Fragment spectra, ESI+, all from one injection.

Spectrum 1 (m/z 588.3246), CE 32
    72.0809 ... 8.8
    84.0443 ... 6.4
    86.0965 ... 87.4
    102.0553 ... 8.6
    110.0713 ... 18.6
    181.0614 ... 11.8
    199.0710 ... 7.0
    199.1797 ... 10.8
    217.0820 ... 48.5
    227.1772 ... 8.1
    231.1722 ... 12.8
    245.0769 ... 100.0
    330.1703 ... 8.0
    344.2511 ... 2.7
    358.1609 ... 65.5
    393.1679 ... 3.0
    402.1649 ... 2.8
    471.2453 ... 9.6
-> Ion C26H46N5O10+, likely [M+H]+ of C26H45N5O10; structure open. RT 8.8 min.
Fragment ions: 471.2453 C21H35N4O8+; 358.1609 C15H24N3O7+; 245.0769 C9H13N2O6+; 217.0820 C8H13N2O5+; 199.0710 C8H11N2O4+; 181.0614 C8H9N2O3+; 110.0713 C5H8N3+; 102.0553 C4H8NO2+; 86.0965 C5H12N+; 84.0443 C4H6NO+; 72.0809 C4H10N+

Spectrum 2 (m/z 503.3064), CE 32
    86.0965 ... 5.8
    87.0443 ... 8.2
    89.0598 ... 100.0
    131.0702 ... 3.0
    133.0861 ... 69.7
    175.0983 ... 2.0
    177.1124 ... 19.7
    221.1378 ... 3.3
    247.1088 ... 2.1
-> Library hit: undecaethylene glycol; C22H46O12; [M+H]+; O(CCOCCOCCO)CCOCCOCCOCCOCCOCCOCCOCCO. Compound class: Organooxygen compounds. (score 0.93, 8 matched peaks). RT 8.1 min.
Fragment ions: 221.1378 C10H21O5+ from *CCOCCOCCOCCOCCO; 177.1124 C8H17O4+ from *CCOCCOCCOCCO; 133.0861 C6H13O3+ from *CCOCCOCCO; 131.0702 C6H11O3+; 89.0598 C4H9O2+ from *CCOCCO; 87.0443 C4H7O2+

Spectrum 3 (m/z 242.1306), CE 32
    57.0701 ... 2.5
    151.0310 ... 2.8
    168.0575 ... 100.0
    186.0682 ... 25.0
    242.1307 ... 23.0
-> Best structure, with high confidence: threo-Dihydrobupropion, CC(NC(C)(C)C)C(O)c1cccc(Cl)c1 (C13H20ClNO, [M+H]+). Likely class: Benzene and substituted derivatives. RT 8.2 min.
Candidates for C13H20ClNO [M+H]+, with the chance of each: 0.97 threo-Dihydrobupropion, CC(NC(C)(C)C)C(O)c1cccc(Cl)c1; 0.03 none of these
Fragment ions: 242.1307 precursor; 186.0682 C9H13ClNO+ from *NC(C)C(O)c1cccc(Cl)c1; 168.0575 C9H11ClN+

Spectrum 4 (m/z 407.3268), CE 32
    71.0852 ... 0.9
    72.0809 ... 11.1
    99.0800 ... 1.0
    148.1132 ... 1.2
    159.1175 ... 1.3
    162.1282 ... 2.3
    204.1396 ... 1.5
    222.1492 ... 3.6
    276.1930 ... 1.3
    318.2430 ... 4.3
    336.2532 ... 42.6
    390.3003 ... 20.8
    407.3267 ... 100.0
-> Ion formula C24H43N2O3+; adduct and structure open. RT 8.2 min.
Fragment ions: 407.3267 precursor; 390.3003 C24H40NO3+; 336.2532 C20H34NO3+; 318.2430 C20H32NO2+; 222.1492 C13H20NO2+; 162.1282 C11H16N+; 72.0809 C4H10N+

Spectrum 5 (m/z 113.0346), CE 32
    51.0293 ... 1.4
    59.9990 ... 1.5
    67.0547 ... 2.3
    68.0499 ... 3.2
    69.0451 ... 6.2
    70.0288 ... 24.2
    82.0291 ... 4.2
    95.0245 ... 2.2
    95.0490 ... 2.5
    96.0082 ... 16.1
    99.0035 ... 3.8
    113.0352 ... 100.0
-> C4H4N2O2, [M+H]+: Uracil or an isomer (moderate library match). O=c1cc[nH]c(=O)[nH]1. Compound class: Organoheterocyclic compounds > Diazines. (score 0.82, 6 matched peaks). RT 8.6 min.
Fragment ions: 113.0352 precursor; 96.0082 C4H2NO2+; 95.0245 C4H3N2O+; 70.0288 C3H4NO+; 69.0451 C3H5N2+

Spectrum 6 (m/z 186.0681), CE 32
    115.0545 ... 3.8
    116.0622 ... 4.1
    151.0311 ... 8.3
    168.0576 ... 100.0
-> Ion C9H13ClNO+, likely [M+H]+ of C9H12ClNO; structure open. Likely class: Benzene and substituted derivatives. RT 8.2 min.
Candidates for C9H12ClNO [M+H]+, with the chance of each: 0.07 2-amino-1-(4-chlorophenyl)propan-1-ol, CC(N)C(O)c1ccc(Cl)cc1; 0.05 2-amino-1-(3-chlorophenyl)propan-1-ol, CC(N)C(O)c1cccc(Cl)c1; 0.88 none of these
Fragment ions: 168.0576 C9H11ClN+; 151.0311 C9H8Cl+

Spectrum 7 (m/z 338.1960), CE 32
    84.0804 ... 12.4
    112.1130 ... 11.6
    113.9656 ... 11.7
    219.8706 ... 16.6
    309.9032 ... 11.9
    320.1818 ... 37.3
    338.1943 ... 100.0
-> No confident match or formula. RT 8.5 min.

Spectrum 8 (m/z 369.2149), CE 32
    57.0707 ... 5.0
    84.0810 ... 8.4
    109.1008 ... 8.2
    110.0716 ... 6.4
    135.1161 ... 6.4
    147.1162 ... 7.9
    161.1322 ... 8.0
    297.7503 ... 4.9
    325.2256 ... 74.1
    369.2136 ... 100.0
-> Ion formula C20H30N2NaO3+; adduct and structure open. This ion alone may not settle the call. RT 7.9 min.
Fragment ions: 369.2136 precursor; 325.2256 C19H30N2NaO+; 161.1322 C12H17+; 147.1162 C11H15+; 135.1161 C10H15+; 109.1008 C8H13+; 84.0810 C5H10N+; 57.0707 C4H9+

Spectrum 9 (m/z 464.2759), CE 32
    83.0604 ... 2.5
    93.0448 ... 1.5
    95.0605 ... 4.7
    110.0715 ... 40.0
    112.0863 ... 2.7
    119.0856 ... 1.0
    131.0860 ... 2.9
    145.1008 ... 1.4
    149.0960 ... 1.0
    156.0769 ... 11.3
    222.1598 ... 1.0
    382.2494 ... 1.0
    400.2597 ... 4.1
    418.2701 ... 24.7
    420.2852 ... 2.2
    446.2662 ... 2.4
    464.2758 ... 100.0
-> Ion C24H38N3O6+, likely [M+H]+ of C24H37N3O6; structure open. Likely class: Carboxylic acids and derivatives. RT 8.1 min.
Fragment ions: 464.2758 precursor; 446.2662 C24H36N3O5+; 420.2852 C23H38N3O4+; 418.2701 C23H36N3O4+; 400.2597 C23H34N3O3+; 156.0769 C6H10N3O2+; 131.0860 C10H11+; 112.0863 C5H10N3+; 110.0715 C5H8N3+; 95.0605 C5H7N2+; 83.0604 C4H7N2+

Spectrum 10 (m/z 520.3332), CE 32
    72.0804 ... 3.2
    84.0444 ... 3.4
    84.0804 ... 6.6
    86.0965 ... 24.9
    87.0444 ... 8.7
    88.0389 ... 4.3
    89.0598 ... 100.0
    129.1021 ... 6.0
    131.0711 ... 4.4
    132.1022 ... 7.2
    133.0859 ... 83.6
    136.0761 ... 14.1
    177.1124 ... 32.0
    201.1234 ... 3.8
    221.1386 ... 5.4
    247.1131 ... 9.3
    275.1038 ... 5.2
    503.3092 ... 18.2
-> Ion formula C22H50NO12+; adduct and structure open. Likely class: Organooxygen compounds. RT 8.2 min.
Fragment ions: 221.1386 C10H21O5+; 177.1124 C8H17O4+; 133.0859 C6H13O3+; 131.0711 C6H11O3+; 89.0598 C4H9O2+; 87.0444 C4H7O2+

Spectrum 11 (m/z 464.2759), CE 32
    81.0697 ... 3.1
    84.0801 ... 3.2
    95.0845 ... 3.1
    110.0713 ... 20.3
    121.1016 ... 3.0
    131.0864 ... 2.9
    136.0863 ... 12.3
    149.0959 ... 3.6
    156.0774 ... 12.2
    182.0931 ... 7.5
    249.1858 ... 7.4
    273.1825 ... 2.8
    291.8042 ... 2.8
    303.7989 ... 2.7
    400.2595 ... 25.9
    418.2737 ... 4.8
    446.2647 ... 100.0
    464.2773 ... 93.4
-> Ion C24H38N3O6+, likely [M+H]+ of C24H37N3O6; structure open. RT 8.8 min.
Fragment ions: 464.2773 precursor; 446.2647 C24H36N3O5+; 400.2595 C23H34N3O3+; 249.1858 C16H25O2+; 182.0931 C8H12N3O2+; 156.0774 C6H10N3O2+; 136.0863 C7H10N3+; 110.0713 C5H8N3+

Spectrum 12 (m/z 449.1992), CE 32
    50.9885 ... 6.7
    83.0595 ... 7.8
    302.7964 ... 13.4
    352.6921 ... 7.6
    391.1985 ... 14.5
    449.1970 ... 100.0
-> Unknown. RT 8.0 min.

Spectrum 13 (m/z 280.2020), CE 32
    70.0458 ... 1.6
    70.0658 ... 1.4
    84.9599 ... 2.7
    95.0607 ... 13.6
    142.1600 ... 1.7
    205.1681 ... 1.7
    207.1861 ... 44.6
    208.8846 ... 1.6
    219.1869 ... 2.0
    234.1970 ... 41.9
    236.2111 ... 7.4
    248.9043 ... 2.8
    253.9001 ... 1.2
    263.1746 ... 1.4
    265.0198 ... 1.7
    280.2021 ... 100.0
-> Ion C15H26N3O2+, likely [M+H]+ of C15H25N3O2; structure open. RT 8.3 min.
Candidates for C15H25N3O2 [M+H]+, with the chance of each: 0.18 CCCCCCCCC1NC(C(=O)O)Cc2[nH]cnc21 (in silico); 0.04 CCCCCCCC1NC(C(=O)O)Cc2c1ncn2C (in silico); 0.78 none of these
Fragment ions: 280.2021 precursor; 234.1970 C14H24N3+; 207.1861 C13H23N2+; 95.0607 C5H7N2+

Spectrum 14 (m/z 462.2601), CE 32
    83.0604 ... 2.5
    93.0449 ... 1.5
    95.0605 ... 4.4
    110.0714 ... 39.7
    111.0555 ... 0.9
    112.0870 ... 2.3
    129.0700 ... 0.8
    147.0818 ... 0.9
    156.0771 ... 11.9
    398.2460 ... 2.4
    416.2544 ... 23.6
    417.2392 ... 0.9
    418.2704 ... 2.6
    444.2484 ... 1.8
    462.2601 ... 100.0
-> Ion C24H36N3O6+, likely [M+H]+ of C24H35N3O6; structure open. Likely class: Carboxylic acids and derivatives. RT 8.0 min.
Fragment ions: 462.2601 precursor; 444.2484 C24H34N3O5+; 418.2704 C23H36N3O4+; 416.2544 C23H34N3O4+; 156.0771 C6H10N3O2+; 112.0870 C5H10N3+; 110.0714 C5H8N3+; 95.0605 C5H7N2+; 83.0604 C4H7N2+

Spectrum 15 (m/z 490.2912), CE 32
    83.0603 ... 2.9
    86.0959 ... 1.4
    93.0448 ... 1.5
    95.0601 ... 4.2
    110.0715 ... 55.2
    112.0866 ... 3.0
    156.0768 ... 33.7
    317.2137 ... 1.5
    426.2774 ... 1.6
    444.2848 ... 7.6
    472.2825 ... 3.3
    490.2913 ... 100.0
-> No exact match. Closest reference: His-bMCA, CC(CCC(=O)NC(Cc1c[nH]cn1)C(=O)O)C1CCC2C3C(O)C(O)C4CC(O)CCC4(C)C3CCC12C ([M+H]+ 546.3538), shifted by -56.0626 (-C4H8). Likely C26H39N3O6, observed as [M+H]+. The link is tentative. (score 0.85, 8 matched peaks). RT 8.6 min.
Fragment ions: 490.2913 precursor; 472.2825 C26H38N3O5+; 444.2848 C25H38N3O4+; 156.0768 C6H10N3O2+; 110.0715 C5H8N3+; 95.0601 C5H7N2+; 93.0448 C5H5N2+; 83.0603 C4H7N2+

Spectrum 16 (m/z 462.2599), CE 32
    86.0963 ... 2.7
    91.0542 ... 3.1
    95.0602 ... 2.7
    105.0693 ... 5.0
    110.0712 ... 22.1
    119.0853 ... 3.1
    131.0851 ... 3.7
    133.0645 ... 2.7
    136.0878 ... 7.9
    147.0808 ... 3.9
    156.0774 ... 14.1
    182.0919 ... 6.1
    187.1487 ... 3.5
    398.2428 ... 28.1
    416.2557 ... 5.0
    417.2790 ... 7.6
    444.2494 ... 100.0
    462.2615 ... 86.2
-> Ion C24H36N3O6+, likely [M+H]+ of C24H35N3O6; structure open. RT 8.8 min.
Candidates for C24H35N3O6 [M+H]+, with the chance of each: 0.14 CCCCCC(O)C=CC1C(O)CC(=O)C1CC=CCC(=O)NC(Cc1cnc[nH]1)C(=O)O (in silico); 0.86 none of these
Fragment ions: 462.2615 precursor; 444.2494 C24H34N3O5+; 416.2557 C23H34N3O4+; 398.2428 C20H34N2O6+•; 182.0919 C8H12N3O2+; 156.0774 C6H10N3O2+; 136.0878 C7H10N3+; 110.0712 C5H8N3+; 105.0693 C8H9+

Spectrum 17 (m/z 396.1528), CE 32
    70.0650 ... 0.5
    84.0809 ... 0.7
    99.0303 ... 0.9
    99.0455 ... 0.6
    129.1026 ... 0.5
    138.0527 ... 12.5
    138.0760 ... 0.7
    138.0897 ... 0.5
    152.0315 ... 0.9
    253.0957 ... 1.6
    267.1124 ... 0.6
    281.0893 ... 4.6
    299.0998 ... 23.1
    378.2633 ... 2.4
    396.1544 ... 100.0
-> Ion C19H23N3NaO5+, likely [M+Na]+ of C19H23N3O5; structure open. RT 8.3 min.
Candidates for C19H23N3O5 [M+Na]+, with the chance of each: 0.48 O=C1CCC(C(=O)NC(Cc2ccccc2)C(=O)N2CCCC2C(=O)O)N1; 0.05 CC(C)CC(C(=O)N1CCCC1C(=O)O)n1c(O)nc2ccccc2c1=O; 0.47 none of these
Fragment ions: 396.1544 precursor; 299.0998 C14H16N2NaO4+; 281.0893 C14H14N2NaO3+; 253.0957 C13H14N2NaO2+; 152.0315 C5H7NNaO3+; 138.0527 C5H9NNaO2+

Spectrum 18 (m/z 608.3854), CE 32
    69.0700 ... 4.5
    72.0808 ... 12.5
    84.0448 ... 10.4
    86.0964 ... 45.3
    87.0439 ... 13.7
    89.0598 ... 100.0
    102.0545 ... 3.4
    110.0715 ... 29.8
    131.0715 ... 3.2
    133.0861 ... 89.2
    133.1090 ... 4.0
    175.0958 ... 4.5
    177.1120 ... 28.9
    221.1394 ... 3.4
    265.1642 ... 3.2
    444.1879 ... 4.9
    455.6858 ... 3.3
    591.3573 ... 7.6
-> Ion formula C26H58NO14+; adduct and structure open. Likely class: Organooxygen compounds. RT 8.7 min.
Fragment ions: 591.3573 C26H55O14+; 177.1120 C8H17O4+; 175.0958 C8H15O4+; 133.0861 C6H13O3+; 89.0598 C4H9O2+; 87.0439 C4H7O2+; 69.0700 C5H9+

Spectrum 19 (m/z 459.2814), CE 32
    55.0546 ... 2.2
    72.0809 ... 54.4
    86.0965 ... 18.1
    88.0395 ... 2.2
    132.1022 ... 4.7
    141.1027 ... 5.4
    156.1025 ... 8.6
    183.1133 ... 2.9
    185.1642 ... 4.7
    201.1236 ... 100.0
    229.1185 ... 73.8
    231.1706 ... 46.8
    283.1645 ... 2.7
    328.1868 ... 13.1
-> Ion C21H39N4O7+, likely [M+H]+ of C21H38N4O7; structure open. RT 8.8 min.
Fragment ions: 328.1868 C15H26N3O5+; 231.1706 C11H23N2O3+; 229.1185 C10H17N2O4+; 201.1236 C9H17N2O3+; 185.1642 C10H21N2O+; 156.1025 C8H14NO2+; 141.1027 C7H13N2O+; 132.1022 C6H14NO2+; 86.0965 C5H12N+; 72.0809 C4H10N+

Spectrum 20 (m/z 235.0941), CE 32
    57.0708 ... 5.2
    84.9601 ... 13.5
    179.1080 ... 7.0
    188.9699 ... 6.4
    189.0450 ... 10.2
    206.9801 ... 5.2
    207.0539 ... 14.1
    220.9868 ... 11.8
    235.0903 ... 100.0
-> Not annotated. RT 8.6 min.

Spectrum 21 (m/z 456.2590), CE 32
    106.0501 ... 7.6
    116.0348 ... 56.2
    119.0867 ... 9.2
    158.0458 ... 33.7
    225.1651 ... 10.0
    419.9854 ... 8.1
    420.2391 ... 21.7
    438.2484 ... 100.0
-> Ion formula C23H38NO8+; adduct and structure open. RT 8.3 min.
Fragment ions: 438.2484 C23H36NO7+; 420.2391 C23H34NO6+; 158.0458 C6H8NO4+; 116.0348 C4H6NO3+; 106.0501 C3H8NO3+

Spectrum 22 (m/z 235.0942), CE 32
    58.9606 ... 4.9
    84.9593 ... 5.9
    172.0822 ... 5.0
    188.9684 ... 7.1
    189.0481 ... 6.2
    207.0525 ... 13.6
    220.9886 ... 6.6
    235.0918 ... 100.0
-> No annotation. RT 8.5 min.

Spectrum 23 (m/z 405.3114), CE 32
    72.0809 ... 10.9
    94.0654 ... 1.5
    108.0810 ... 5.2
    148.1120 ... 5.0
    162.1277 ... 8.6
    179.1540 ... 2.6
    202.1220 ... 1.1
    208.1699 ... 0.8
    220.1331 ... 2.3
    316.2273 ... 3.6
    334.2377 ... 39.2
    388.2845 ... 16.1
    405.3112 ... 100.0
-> Ion formula C24H41N2O3+; adduct and structure open. RT 8.1 min.
Fragment ions: 405.3112 precursor; 388.2845 C24H38NO3+; 334.2377 C20H32NO3+; 316.2273 C20H30NO2+; 220.1331 C13H18NO2+; 179.1540 C11H19N2+; 162.1277 C11H16N+; 148.1120 C10H14N+; 108.0810 C7H10N+; 72.0809 C4H10N+

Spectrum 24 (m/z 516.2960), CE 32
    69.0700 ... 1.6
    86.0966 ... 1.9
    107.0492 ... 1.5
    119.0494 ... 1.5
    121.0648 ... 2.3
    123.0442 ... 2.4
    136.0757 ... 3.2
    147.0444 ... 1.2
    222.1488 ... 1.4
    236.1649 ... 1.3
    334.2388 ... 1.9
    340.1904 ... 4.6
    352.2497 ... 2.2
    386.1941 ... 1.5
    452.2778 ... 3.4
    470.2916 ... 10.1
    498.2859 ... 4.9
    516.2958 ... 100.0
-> Ion formula C29H42NO7+; adduct and structure open. RT 8.2 min.
Fragment ions: 516.2958 precursor; 498.2859 C29H40NO6+; 470.2916 C28H40NO5+; 452.2778 C25H40O7+•; 352.2497 C20H34NO4+; 340.1904 C21H26NO3+; 334.2388 C20H32NO3+; 236.1649 C14H22NO2+; 222.1488 C13H20NO2+; 147.0444 C9H7O2+; 136.0757 C8H10NO+; 123.0442 C7H7O2+; 121.0648 C8H9O+; 119.0494 C8H7O+; 107.0492 C7H7O+; 86.0966 C5H12N+; 69.0700 C5H9+

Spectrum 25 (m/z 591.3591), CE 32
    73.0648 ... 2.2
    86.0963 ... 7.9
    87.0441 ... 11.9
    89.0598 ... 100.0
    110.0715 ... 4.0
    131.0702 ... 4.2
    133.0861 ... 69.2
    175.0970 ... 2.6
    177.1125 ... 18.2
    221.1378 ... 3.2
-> [M+H]+, C26H54O14, OCCOCCOCCOCCOCCOCCOCCOCCOCCOCCOCCOCCOCCO, HO-PEG13-OH [level 2]. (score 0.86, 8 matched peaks). RT 8.7 min.
Fragment ions: 221.1378 C10H21O5+ from *CCOCCOCCOCCOCCO; 177.1125 C8H17O4+ from *CCOCCOCCOCCO; 175.0970 C8H15O4+; 133.0861 C6H13O3+ from *CCOCCOCCO; 131.0702 C6H11O3+; 89.0598 C4H9O2+ from *CCOCCO; 87.0441 C4H7O2+

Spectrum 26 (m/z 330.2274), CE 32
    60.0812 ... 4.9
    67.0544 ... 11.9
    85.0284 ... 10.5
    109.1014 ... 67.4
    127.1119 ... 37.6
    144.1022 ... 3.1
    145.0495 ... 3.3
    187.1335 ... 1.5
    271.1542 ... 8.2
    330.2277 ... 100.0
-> Ion formula C17H32NO5+; adduct and structure open. RT 8.8 min.
Fragment ions: 330.2277 precursor; 271.1542 C14H23O5+; 145.0495 C6H9O4+; 144.1022 C7H14NO2+; 127.1119 C8H15O+; 109.1014 C8H13+; 85.0284 C4H5O2+; 67.0544 C5H7+; 60.0812 C3H10N+

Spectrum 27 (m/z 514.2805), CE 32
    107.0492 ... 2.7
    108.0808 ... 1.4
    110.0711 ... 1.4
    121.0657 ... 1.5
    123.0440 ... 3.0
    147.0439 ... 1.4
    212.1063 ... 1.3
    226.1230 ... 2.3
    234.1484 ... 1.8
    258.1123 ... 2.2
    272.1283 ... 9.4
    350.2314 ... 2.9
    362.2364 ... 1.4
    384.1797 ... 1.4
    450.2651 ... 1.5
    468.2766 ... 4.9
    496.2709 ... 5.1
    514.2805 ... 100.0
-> Ion formula C29H40NO7+; adduct and structure open. RT 8.2 min.
Fragment ions: 514.2805 precursor; 496.2709 C29H38NO6+; 450.2651 C28H36NO4+; 384.1797 C22H26NO5+; 272.1283 C16H18NO3+; 258.1123 C15H16NO3+; 234.1484 C14H20NO2+; 226.1230 C15H16NO+; 212.1063 C14H14NO+; 147.0439 C9H7O2+; 123.0440 C7H7O2+; 121.0657 C8H9O+; 108.0808 C7H10N+; 107.0492 C7H7O+

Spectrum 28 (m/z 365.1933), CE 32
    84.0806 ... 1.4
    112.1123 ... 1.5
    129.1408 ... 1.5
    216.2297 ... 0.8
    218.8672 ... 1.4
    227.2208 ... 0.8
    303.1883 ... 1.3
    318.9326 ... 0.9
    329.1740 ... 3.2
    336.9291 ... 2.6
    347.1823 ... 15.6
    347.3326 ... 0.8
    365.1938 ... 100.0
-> Ion C18H30NaO6+, likely [M+Na]+ of C18H30O6; structure open. RT 8.4 min.
Candidates for C18H30O6 [M+Na]+, with the chance of each: 0.35 2,3-Dinor-6-keto-prostaglandin F1 a, CCCCCC(O)C=CC1C(O)CC(O)C1CC(=O)CCC(=O)O; 0.14 2,3-Dinor-TXB2 (LMFA03030003), CCCCCC(O)C=CC1OC(O)CC(O)C1CC=CCC(=O)O; 0.03 CCCCCC(C=CC1C(O)CC(=O)C1CCCCC(=O)O)OO; 0.48 none of these
Fragment ions: 365.1938 precursor; 347.1823 C18H28NaO5+

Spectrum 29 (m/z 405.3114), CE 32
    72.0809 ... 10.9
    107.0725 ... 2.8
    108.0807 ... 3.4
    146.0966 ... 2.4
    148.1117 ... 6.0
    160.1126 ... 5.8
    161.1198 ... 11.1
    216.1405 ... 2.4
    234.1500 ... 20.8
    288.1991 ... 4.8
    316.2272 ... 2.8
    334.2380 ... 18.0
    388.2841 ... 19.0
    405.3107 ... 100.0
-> Ion formula C24H41N2O3+; adduct and structure open. RT 8.6 min.
Fragment ions: 405.3107 precursor; 388.2841 C24H38NO3+; 334.2380 C20H32NO3+; 316.2272 C20H30NO2+; 234.1500 C14H20NO2+; 161.1198 C11H15N+•; 160.1126 C11H14N+; 148.1117 C10H14N+; 146.0966 C10H12N+; 108.0807 C7H10N+; 107.0725 C7H9N+•; 72.0809 C4H10N+

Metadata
Organism or sample type: Homo sapiens
Acquired on: Thermo Q Exactive HF-X Orbitrap
Birth outcome: Not-live birth
Clinical group: low semen quality
Material: seminal plasma
Run details: seminal quality: LSQ
Dataset: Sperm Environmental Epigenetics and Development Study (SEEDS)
